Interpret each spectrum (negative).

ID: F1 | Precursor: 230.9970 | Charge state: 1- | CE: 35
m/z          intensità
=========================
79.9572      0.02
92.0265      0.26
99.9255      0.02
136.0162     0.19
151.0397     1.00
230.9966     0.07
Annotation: Likely formula C8H8O6S ([M-H]-, ion C8H7O6S-). (p = 1.00). Observed at 10.5 min.
Fragment ions: m/z 92.0265 C6H4O-• | m/z 136.0162 C7H4O3-• | m/z 151.0397 C8H7O3- loss of SO3 | m/z 230.9966 C8H7O6S- (precursor)
Chance of each structure for C8H8O6S [M-H]-: methyl-4-hydroxybenzoate O-sulfate, COC(=O)c1ccc(OS(=O)(=O)O)cc1: 0.49 | Vanillin-4-sulfate, COc1cc(C=O)ccc1OS(=O)(=O)O: 0.04 | COC(=O)c1cccc(OS(=O)(=O)O)c1 (in silico): 0.03 | something else: 0.44

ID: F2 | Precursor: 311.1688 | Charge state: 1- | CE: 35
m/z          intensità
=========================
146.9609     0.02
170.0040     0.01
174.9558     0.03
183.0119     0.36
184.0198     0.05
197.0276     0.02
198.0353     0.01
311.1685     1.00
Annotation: Likely formula C17H28O3S ([M-H]-, ion C17H27O3S-). (p = 0.99). Observed at 10.4 min.
Fragment ions: m/z 183.0119 C8H7O3S- | m/z 184.0198 C8H8O3S-• | m/z 197.0276 C9H9O3S- | m/z 311.1685 C17H27O3S- (precursor)
Chance of each structure for C17H28O3S [M-H]-: 4-undecan-3-ylbenzenesulfonic acid, CCCCCCCCC(CC)c1ccc(S(=O)(=O)O)cc1: 0.13 | 4-undecan-6-ylbenzenesulfonic acid, CCCCCC(CCCCC)c1ccc(S(=O)(=O)O)cc1: 0.11 | C11-LAS, CCCCCCC(CCCC)c1ccc(S(=O)(=O)O)cc1: 0.07 | 4-undecan-2-ylbenzenesulfonic acid, CCCCCCCCCC(C)c1ccc(S(=O)(=O)O)cc1: 0.07 | something else: 0.62

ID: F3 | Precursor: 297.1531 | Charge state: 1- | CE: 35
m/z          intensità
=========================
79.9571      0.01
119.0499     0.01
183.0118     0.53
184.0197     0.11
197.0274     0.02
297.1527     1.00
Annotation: Ion formula C16H25O3S-; adduct and structure open. Class: Benzene and substituted derivatives. (p = 1.00). Observed at 10.3 min.
Fragment ions: m/z 183.0118 C8H7O3S- | m/z 184.0197 C8H8O3S-• | m/z 197.0274 C9H9O3S- | m/z 297.1527 C16H25O3S- (precursor)

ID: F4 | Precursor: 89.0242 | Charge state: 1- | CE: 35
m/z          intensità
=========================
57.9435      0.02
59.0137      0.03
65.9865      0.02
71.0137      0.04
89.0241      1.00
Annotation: Ion formula C3H5O3-; adduct and structure open. Possibly formed in the source. (p = 0.92). Observed at 10.2 min.
Fragment ions: m/z 59.0137 C2H3O2- loss of CH2O | m/z 71.0137 C3H3O2- loss of H2O | m/z 89.0241 C3H5O3- (precursor)

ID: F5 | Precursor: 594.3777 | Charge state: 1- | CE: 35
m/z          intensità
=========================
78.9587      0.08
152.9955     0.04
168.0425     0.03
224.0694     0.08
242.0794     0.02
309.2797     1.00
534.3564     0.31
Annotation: Level 3: LPC 20:1 | C28H56NO7P | [M+HCOO]-. Observed at 10.3 min.
Fragment ions: m/z 78.9587 O3P- | m/z 152.9955 C3H6O5P- | m/z 224.0694 C7H15NO5P- | m/z 309.2797 C20H37O2- | m/z 534.3564 C27H53NO7P- loss of C2H4O2

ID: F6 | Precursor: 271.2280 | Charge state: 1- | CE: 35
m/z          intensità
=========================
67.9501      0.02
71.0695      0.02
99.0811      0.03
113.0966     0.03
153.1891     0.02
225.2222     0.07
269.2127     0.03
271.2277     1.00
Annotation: Ion formula C16H31O3-; adduct and structure open. (p = 0.99). Observed at 10.5 min.
Fragment ions: m/z 99.0811 C6H11O- | m/z 113.0966 C7H13O- | m/z 225.2222 C15H29O- loss of CH2O2 | m/z 271.2277 C16H31O3- (precursor)

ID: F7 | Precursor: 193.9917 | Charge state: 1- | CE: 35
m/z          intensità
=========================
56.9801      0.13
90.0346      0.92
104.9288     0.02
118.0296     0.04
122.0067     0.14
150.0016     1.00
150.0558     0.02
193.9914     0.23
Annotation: Likely formula C8H5NO3S ([M-H]-, ion C8H4NO3S-). (p = 0.98). Observed at 10.3 min.
Fragment ions: m/z 56.9801 C2HS- | m/z 90.0346 C6H4N- | m/z 122.0067 C6H4NS- loss of C2O3 | m/z 150.0016 C7H4NOS- loss of CO2 | m/z 193.9914 C8H4NO3S- (precursor)

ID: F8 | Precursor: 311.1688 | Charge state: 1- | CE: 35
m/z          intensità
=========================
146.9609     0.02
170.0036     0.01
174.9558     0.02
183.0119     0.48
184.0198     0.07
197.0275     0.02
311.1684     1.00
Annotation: Likely formula C17H28O3S ([M-H]-, ion C17H27O3S-). (p = 0.99). Observed at 10.2 min.
Fragment ions: m/z 183.0119 C8H7O3S- | m/z 184.0198 C8H8O3S-• | m/z 197.0275 C9H9O3S- | m/z 311.1684 C17H27O3S- (precursor)
Chance of each structure for C17H28O3S [M-H]-: 4-undecan-3-ylbenzenesulfonic acid, CCCCCCCCC(CC)c1ccc(S(=O)(=O)O)cc1: 0.13 | 4-undecan-6-ylbenzenesulfonic acid, CCCCCC(CCCCC)c1ccc(S(=O)(=O)O)cc1: 0.11 | C11-LAS, CCCCCCC(CCCC)c1ccc(S(=O)(=O)O)cc1: 0.07 | 4-undecan-2-ylbenzenesulfonic acid, CCCCCCCCCC(C)c1ccc(S(=O)(=O)O)cc1: 0.07 | something else: 0.62

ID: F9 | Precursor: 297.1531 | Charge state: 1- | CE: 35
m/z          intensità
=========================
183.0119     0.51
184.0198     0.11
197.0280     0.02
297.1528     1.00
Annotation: Likely formula C16H26O3S ([M-H]-, ion C16H25O3S-). Class: Benzene and substituted derivatives. (p = 1.00). Observed at 10.2 min.
Fragment ions: m/z 183.0119 C8H7O3S- | m/z 184.0198 C8H8O3S-• | m/z 297.1528 C16H25O3S- (precursor)
Chance of each structure for C16H26O3S [M-H]-: 4-decan-3-ylbenzenesulfonic acid, CCCCCCCC(CC)c1ccc(S(=O)(=O)O)cc1: 0.19 | 4-decan-2-ylbenzenesulfonic acid, CCCCCCCCC(C)c1ccc(S(=O)(=O)O)cc1: 0.07 | 4-decylbenzenesulfonic acid, CCCCCCCCCCc1ccc(S(=O)(=O)O)cc1: 0.05 | 4-decan-5-ylbenzenesulfonic acid, CCCCCC(CCCC)c1ccc(S(=O)(=O)O)cc1: 0.04 | C10-LAS, CCCCCCC(CCC)c1ccc(S(=O)(=O)O)cc1: 0.04 | something else: 0.61

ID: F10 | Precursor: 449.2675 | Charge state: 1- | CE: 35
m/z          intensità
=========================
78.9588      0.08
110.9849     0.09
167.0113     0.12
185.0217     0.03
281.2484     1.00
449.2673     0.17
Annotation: Likely formula C22H43O7P ([M-H]-, ion C22H42O7P-). (p = 0.99). Observed at 10.3 min.
Fragment ions: m/z 78.9588 O3P- | m/z 110.9849 CH4O4P- | m/z 167.0113 C4H8O5P- | m/z 281.2484 C18H33O2- | m/z 449.2673 C22H42O7P- (precursor)
Chance of each structure for C22H43O7P [M-H]-: CCCCCCCCC=CCCCCCCCC(=O)OCC(O)COP(=O)(O)OC: 0.47 | CCCCCCCCC=CCCCCCCCC(=O)OC(CO)COP(=O)(O)OC: 0.17 | (2-methoxy-3-phosphonooxypropyl) (Z)-octadec-9-enoate, CCCCCCCCC=CCCCCCCCC(=O)OCC(COP(=O)(O)O)OC: 0.04 | something else: 0.32

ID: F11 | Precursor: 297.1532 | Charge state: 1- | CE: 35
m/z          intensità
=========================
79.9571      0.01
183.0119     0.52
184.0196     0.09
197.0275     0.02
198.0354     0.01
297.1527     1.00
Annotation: Likely formula C16H26O3S ([M-H]-, ion C16H25O3S-). (p = 1.00). Observed at 10.1 min.
Fragment ions: m/z 183.0119 C8H7O3S- | m/z 184.0196 C8H8O3S-• | m/z 197.0275 C9H9O3S- | m/z 297.1527 C16H25O3S- (precursor)
Chance of each structure for C16H26O3S [M-H]-: 4-decan-3-ylbenzenesulfonic acid, CCCCCCCC(CC)c1ccc(S(=O)(=O)O)cc1: 0.19 | 4-decan-2-ylbenzenesulfonic acid, CCCCCCCCC(C)c1ccc(S(=O)(=O)O)cc1: 0.07 | 4-decylbenzenesulfonic acid, CCCCCCCCCCc1ccc(S(=O)(=O)O)cc1: 0.05 | 4-decan-5-ylbenzenesulfonic acid, CCCCCC(CCCC)c1ccc(S(=O)(=O)O)cc1: 0.04 | C10-LAS, CCCCCCC(CCC)c1ccc(S(=O)(=O)O)cc1: 0.04 | something else: 0.61

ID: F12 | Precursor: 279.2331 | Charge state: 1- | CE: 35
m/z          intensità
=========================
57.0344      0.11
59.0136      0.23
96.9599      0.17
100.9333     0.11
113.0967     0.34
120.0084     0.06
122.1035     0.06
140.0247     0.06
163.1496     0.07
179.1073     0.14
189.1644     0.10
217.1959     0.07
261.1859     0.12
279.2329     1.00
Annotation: Likely formula C18H32O2 ([M-H]-, ion C18H31O2-). (p = 0.91). Observed at 10.2 min.
Fragment ions: m/z 57.0344 C3H5O- | m/z 59.0136 C2H3O2- | m/z 113.0967 C7H13O- | m/z 163.1496 C12H19- | m/z 179.1073 C11H15O2- | m/z 189.1644 C14H21- loss of C4H10O2 | m/z 217.1959 C16H25- loss of C2H6O2 | m/z 279.2329 C18H31O2- (precursor)

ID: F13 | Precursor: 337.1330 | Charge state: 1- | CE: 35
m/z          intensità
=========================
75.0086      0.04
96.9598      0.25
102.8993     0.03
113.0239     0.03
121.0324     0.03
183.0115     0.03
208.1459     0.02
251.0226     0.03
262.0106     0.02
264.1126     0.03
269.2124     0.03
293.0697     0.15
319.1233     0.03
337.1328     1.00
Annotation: Level 4: C14H25O7S-. Observed at 10.3 min.
Fragment ions: m/z 75.0086 C2H3O3- | m/z 96.9598 HO4S- | m/z 113.0239 C5H5O3- | m/z 121.0324 C4H9O2S- | m/z 183.0115 C8H7O3S- | m/z 251.0226 C8H11O7S- loss of C6H14 | m/z 293.0697 C11H17O7S- loss of C3H8 | m/z 337.1328 C14H25O7S- (precursor)

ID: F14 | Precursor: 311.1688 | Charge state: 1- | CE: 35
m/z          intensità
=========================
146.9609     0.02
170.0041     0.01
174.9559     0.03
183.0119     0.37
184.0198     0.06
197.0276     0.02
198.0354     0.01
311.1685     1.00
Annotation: Likely formula C17H28O3S ([M-H]-, ion C17H27O3S-). (p = 0.99). Observed at 10.2 min.
Fragment ions: m/z 183.0119 C8H7O3S- | m/z 184.0198 C8H8O3S-• | m/z 197.0276 C9H9O3S- | m/z 311.1685 C17H27O3S- (precursor)
Chance of each structure for C17H28O3S [M-H]-: 4-undecan-3-ylbenzenesulfonic acid, CCCCCCCCC(CC)c1ccc(S(=O)(=O)O)cc1: 0.13 | 4-undecan-6-ylbenzenesulfonic acid, CCCCCC(CCCCC)c1ccc(S(=O)(=O)O)cc1: 0.11 | C11-LAS, CCCCCCC(CCCC)c1ccc(S(=O)(=O)O)cc1: 0.07 | 4-undecan-2-ylbenzenesulfonic acid, CCCCCCCCCC(C)c1ccc(S(=O)(=O)O)cc1: 0.07 | something else: 0.62

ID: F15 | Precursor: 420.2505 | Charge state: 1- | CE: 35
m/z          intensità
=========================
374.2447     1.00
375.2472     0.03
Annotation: Ion formula C22H34N3O5-; adduct and structure open. Class: Benzene and substituted derivatives. (p = 0.98). Observed at 10.5 min.
Fragment ions: m/z 374.2447 C21H32N3O3- loss of CH2O2

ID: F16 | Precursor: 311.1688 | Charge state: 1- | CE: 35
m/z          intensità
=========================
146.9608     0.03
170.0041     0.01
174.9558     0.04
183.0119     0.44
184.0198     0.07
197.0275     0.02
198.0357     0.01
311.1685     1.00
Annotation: Likely formula C17H28O3S ([M-H]-, ion C17H27O3S-). (p = 0.99). Observed at 10.3 min.
Fragment ions: m/z 183.0119 C8H7O3S- | m/z 184.0198 C8H8O3S-• | m/z 197.0275 C9H9O3S- | m/z 311.1685 C17H27O3S- (precursor)
Chance of each structure for C17H28O3S [M-H]-: 4-undecan-3-ylbenzenesulfonic acid, CCCCCCCCC(CC)c1ccc(S(=O)(=O)O)cc1: 0.13 | 4-undecan-6-ylbenzenesulfonic acid, CCCCCC(CCCCC)c1ccc(S(=O)(=O)O)cc1: 0.11 | C11-LAS, CCCCCCC(CCCC)c1ccc(S(=O)(=O)O)cc1: 0.07 | 4-undecan-2-ylbenzenesulfonic acid, CCCCCCCCCC(C)c1ccc(S(=O)(=O)O)cc1: 0.07 | something else: 0.62

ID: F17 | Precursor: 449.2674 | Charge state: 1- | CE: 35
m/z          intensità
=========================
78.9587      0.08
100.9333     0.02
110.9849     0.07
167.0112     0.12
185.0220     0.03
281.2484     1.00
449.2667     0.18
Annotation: Likely formula C22H43O7P ([M-H]-, ion C22H42O7P-). (p = 0.99). Observed at 10.4 min.
Fragment ions: m/z 78.9587 O3P- | m/z 110.9849 CH4O4P- | m/z 167.0112 C4H8O5P- | m/z 281.2484 C18H33O2- | m/z 449.2667 C22H42O7P- (precursor)
Chance of each structure for C22H43O7P [M-H]-: CCCCCCCCC=CCCCCCCCC(=O)OCC(O)COP(=O)(O)OC: 0.47 | CCCCCCCCC=CCCCCCCCC(=O)OC(CO)COP(=O)(O)OC: 0.17 | (2-methoxy-3-phosphonooxypropyl) (Z)-octadec-9-enoate, CCCCCCCCC=CCCCCCCCC(=O)OCC(COP(=O)(O)O)OC: 0.04 | something else: 0.32

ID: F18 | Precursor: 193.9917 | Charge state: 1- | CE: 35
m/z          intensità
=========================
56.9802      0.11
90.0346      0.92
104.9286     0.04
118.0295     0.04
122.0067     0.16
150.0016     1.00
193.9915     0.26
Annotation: Likely formula C8H5NO3S ([M-H]-, ion C8H4NO3S-). (p = 0.98). Observed at 10.2 min.
Fragment ions: m/z 56.9802 C2HS- | m/z 90.0346 C6H4N- | m/z 122.0067 C6H4NS- loss of C2O3 | m/z 150.0016 C7H4NOS- loss of CO2 | m/z 193.9915 C8H4NO3S- (precursor)

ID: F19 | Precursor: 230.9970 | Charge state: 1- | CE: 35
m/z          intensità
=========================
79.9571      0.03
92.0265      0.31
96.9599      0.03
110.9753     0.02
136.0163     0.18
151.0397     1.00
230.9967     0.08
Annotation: Likely formula C8H8O6S ([M-H]-, ion C8H7O6S-). (p = 0.99). Observed at 10.3 min.
Fragment ions: m/z 92.0265 C6H4O-• | m/z 136.0163 C7H4O3-• | m/z 151.0397 C8H7O3- loss of SO3 | m/z 230.9967 C8H7O6S- (precursor)
Chance of each structure for C8H8O6S [M-H]-: methyl-4-hydroxybenzoate O-sulfate, COC(=O)c1ccc(OS(=O)(=O)O)cc1: 0.49 | Vanillin-4-sulfate, COc1cc(C=O)ccc1OS(=O)(=O)O: 0.04 | COC(=O)c1cccc(OS(=O)(=O)O)c1 (in silico): 0.03 | something else: 0.44

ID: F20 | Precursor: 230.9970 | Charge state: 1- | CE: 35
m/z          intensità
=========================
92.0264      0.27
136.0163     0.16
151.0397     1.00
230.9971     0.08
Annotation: Likely formula C8H8O6S ([M-H]-, ion C8H7O6S-). (p = 1.00). Observed at 10.4 min.
Fragment ions: m/z 92.0264 C6H4O-• | m/z 136.0163 C7H4O3-• | m/z 151.0397 C8H7O3- loss of SO3 | m/z 230.9971 C8H7O6S- (precursor)
Chance of each structure for C8H8O6S [M-H]-: methyl-4-hydroxybenzoate O-sulfate, COC(=O)c1ccc(OS(=O)(=O)O)cc1: 0.49 | Vanillin-4-sulfate, COc1cc(C=O)ccc1OS(=O)(=O)O: 0.04 | COC(=O)c1cccc(OS(=O)(=O)O)c1 (in silico): 0.03 | something else: 0.44

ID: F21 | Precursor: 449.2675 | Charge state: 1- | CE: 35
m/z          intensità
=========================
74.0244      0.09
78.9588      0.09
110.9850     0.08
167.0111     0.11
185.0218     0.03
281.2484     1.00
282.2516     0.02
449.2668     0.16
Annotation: Likely formula C22H43O7P ([M-H]-, ion C22H42O7P-). Class: Glycerophospholipids. (p = 0.98). Observed at 10.2 min.
Fragment ions: m/z 78.9588 O3P- | m/z 110.9850 CH4O4P- | m/z 167.0111 C4H8O5P- | m/z 281.2484 C18H33O2- | m/z 449.2668 C22H42O7P- (precursor)
Chance of each structure for C22H43O7P [M-H]-: CCCCCCCCC=CCCCCCCCC(=O)OCC(O)COP(=O)(O)OC: 0.47 | CCCCCCCCC=CCCCCCCCC(=O)OC(CO)COP(=O)(O)OC: 0.17 | (2-methoxy-3-phosphonooxypropyl) (Z)-octadec-9-enoate, CCCCCCCCC=CCCCCCCCC(=O)OCC(COP(=O)(O)O)OC: 0.04 | something else: 0.32

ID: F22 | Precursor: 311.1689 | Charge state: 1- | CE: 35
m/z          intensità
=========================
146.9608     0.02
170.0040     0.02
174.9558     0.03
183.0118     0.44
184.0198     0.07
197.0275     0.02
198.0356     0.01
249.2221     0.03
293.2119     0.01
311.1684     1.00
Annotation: Likely formula C17H28O3S ([M-H]-, ion C17H27O3S-). Class: Benzene and substituted derivatives. (p = 0.99). Observed at 10.5 min.
Fragment ions: m/z 183.0118 C8H7O3S- | m/z 184.0198 C8H8O3S-• | m/z 197.0275 C9H9O3S- | m/z 311.1684 C17H27O3S- (precursor)
Chance of each structure for C17H28O3S [M-H]-: 4-undecan-3-ylbenzenesulfonic acid, CCCCCCCCC(CC)c1ccc(S(=O)(=O)O)cc1: 0.13 | 4-undecan-6-ylbenzenesulfonic acid, CCCCCC(CCCCC)c1ccc(S(=O)(=O)O)cc1: 0.11 | C11-LAS, CCCCCCC(CCCC)c1ccc(S(=O)(=O)O)cc1: 0.07 | 4-undecan-2-ylbenzenesulfonic acid, CCCCCCCCCC(C)c1ccc(S(=O)(=O)O)cc1: 0.07 | something else: 0.62

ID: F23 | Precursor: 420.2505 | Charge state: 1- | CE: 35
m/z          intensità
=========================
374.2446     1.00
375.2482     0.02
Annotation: Ion formula C22H34N3O5-; adduct and structure open. (p = 0.98). Observed at 10.4 min.
Fragment ions: m/z 374.2446 C21H32N3O3- loss of CH2O2

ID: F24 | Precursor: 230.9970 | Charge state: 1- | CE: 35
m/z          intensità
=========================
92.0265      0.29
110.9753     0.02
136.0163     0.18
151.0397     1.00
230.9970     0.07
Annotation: Likely formula C8H8O6S ([M-H]-, ion C8H7O6S-). (p = 1.00). Observed at 10.1 min.
Fragment ions: m/z 92.0265 C6H4O-• | m/z 136.0163 C7H4O3-• | m/z 151.0397 C8H7O3- loss of SO3 | m/z 230.9970 C8H7O6S- (precursor)
Chance of each structure for C8H8O6S [M-H]-: methyl-4-hydroxybenzoate O-sulfate, COC(=O)c1ccc(OS(=O)(=O)O)cc1: 0.49 | Vanillin-4-sulfate, COc1cc(C=O)ccc1OS(=O)(=O)O: 0.04 | COC(=O)c1cccc(OS(=O)(=O)O)c1 (in silico): 0.03 | something else: 0.44

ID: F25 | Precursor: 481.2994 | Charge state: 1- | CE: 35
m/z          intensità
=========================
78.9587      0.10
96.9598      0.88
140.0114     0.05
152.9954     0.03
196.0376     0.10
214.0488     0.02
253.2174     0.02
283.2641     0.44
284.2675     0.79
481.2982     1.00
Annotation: Likely formula C27H46O5S ([M-H]-, ion C27H45O5S-). (p = 0.96). Observed at 10.3 min.
Fragment ions: m/z 96.9598 HO4S- | m/z 196.0376 C9H8O5-• | m/z 283.2641 C18H35O2- | m/z 481.2982 C27H45O5S- (precursor)
Chance of each structure for C27H46O5S [M-H]-: larsucosterol, CC(CCCC(C)(C)O)C1CCC2C3CC=C4CC(OS(=O)(=O)O)CCC4(C)C3CCC12C: 0.45 | CC(C)CCCC(C)C1CCC2C3CC4OC45CC(OS(=O)(=O)O)CCC5(C)C3CCC12C: 0.07 | hydroxycholesterol 3-sulfate, CC(C)C(O)CCC(C)C1CCC2C3CC=C4CC(OS(=O)(=O)O)CCC4(C)C3CCC12C: 0.05 | hydroxycholesterol 24-sulfate, CC(C)C(CCC(C)C1CCC2C3CC=C4CC(O)CCC4(C)C3CCC12C)OS(=O)(=O)O: 0.04 | CC(C)CCCC(C)C1CCC2C3C(O)C=C4CC(OS(=O)(=O)O)CCC4(C)C3CCC12C: 0.04 | something else: 0.35

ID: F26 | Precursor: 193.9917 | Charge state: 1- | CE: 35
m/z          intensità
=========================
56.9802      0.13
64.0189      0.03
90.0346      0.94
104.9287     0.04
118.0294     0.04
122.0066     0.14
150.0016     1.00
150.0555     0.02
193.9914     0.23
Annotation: Likely formula C8H5NO3S ([M-H]-, ion C8H4NO3S-). (p = 0.98). Observed at 10.4 min.
Fragment ions: m/z 56.9802 C2HS- | m/z 90.0346 C6H4N- | m/z 118.0294 C7H4NO- loss of CO2S | m/z 122.0066 C6H4NS- loss of C2O3 | m/z 150.0016 C7H4NOS- loss of CO2 | m/z 193.9914 C8H4NO3S- (precursor)

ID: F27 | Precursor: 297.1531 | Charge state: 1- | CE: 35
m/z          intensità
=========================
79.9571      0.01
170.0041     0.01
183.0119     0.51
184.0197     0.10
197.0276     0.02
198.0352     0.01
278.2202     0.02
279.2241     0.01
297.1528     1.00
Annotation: Ion formula C16H25O3S-; adduct and structure open. (p = 1.00). Observed at 10.5 min.
Fragment ions: m/z 183.0119 C8H7O3S- | m/z 184.0197 C8H8O3S-• | m/z 197.0276 C9H9O3S- | m/z 297.1528 C16H25O3S- (precursor)

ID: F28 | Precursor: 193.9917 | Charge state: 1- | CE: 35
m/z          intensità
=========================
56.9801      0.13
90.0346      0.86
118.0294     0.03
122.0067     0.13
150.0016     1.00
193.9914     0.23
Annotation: Likely formula C8H5NO3S ([M-H]-, ion C8H4NO3S-). (p = 0.98). Observed at 10.2 min.
Fragment ions: m/z 56.9801 C2HS- | m/z 90.0346 C6H4N- | m/z 122.0067 C6H4NS- loss of C2O3 | m/z 150.0016 C7H4NOS- loss of CO2 | m/z 193.9914 C8H4NO3S- (precursor)

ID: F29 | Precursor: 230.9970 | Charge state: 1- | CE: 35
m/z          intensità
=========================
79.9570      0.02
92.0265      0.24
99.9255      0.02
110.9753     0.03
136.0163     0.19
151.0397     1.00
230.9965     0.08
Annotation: Likely formula C8H8O6S ([M-H]-, ion C8H7O6S-). (p = 0.99). Observed at 10.2 min.
Fragment ions: m/z 92.0265 C6H4O-• | m/z 136.0163 C7H4O3-• | m/z 151.0397 C8H7O3- loss of SO3 | m/z 230.9965 C8H7O6S- (precursor)
Chance of each structure for C8H8O6S [M-H]-: methyl-4-hydroxybenzoate O-sulfate, COC(=O)c1ccc(OS(=O)(=O)O)cc1: 0.49 | Vanillin-4-sulfate, COc1cc(C=O)ccc1OS(=O)(=O)O: 0.04 | COC(=O)c1cccc(OS(=O)(=O)O)c1 (in silico): 0.03 | something else: 0.44

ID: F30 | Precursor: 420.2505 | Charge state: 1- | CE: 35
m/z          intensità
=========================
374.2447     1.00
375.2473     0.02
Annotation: Ion formula C22H34N3O5-; adduct and structure open. (p = 0.98). Observed at 10.3 min.
Fragment ions: m/z 374.2447 C21H32N3O3- loss of CH2O2

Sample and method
Species: Homo sapiens
Acquired on: Thermo Fusion Tribrid Orbitrap
Study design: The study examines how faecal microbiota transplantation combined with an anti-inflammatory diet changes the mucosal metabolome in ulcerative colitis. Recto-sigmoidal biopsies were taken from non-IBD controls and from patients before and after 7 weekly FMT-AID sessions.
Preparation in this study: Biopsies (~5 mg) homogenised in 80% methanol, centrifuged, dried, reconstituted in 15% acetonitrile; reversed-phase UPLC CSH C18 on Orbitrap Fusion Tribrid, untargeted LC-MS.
Clinical group: ulcerative colitis
Treatment: before FMT-AID
Material: colon biopsy
Sample metadata: chromatography: Reversed phase; ACQUITY UPLC CSH C18 (100 x 1 mm, 1.7 um)
Dataset: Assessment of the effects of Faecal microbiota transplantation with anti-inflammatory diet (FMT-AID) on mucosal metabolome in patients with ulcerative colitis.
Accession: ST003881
